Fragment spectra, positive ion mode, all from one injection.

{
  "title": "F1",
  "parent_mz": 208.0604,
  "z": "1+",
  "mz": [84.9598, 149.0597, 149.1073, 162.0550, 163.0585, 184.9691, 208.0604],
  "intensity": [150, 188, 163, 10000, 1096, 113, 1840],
  "ion": ["", "", "", "C9H8NO2+ loss of CH2O2", "", "", "C10H10NO4+ precursor"]
}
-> Ion formula C10H10NO4+; adduct and structure open. It comes off at 1.6 min.

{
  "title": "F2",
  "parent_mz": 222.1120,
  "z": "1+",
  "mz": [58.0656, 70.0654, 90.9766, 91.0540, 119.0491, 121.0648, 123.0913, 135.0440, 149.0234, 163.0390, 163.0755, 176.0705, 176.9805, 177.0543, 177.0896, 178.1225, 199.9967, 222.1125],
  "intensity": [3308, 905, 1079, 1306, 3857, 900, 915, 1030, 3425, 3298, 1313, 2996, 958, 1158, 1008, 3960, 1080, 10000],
  "ion": ["C3H8N+", "C4H8N+", "", "C7H7+", "C8H7O+", "C8H9O+", "", "C8H7O2+ loss of C4H9NO", "C8H5O3+ loss of C4H11N", "C9H7O3+ loss of C3H9N", "C10H11O2+ loss of C2H5NO", "C10H10NO2+ loss of C2H6O", "", "C10H9O3+ loss of C2H7N", "", "C11H16NO+ loss of CO2", "", "C12H16NO3+ precursor"]
}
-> Likely formula C12H15NO3 ([M+H]+, ion C12H16NO3+). It comes off at 1.4 min.

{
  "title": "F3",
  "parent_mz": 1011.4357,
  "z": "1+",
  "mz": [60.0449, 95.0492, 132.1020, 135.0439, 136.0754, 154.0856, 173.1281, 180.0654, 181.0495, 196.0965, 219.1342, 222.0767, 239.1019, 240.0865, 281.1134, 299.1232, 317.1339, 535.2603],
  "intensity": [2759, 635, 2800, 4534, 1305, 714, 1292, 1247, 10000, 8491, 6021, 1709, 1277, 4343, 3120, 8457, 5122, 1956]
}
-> Unassigned. It comes off at 1.5 min.

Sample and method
Species: Rattus norvegicus
MS platform: Q Exactive
Sample metadata: material: feces
Project: ONR RatStudy
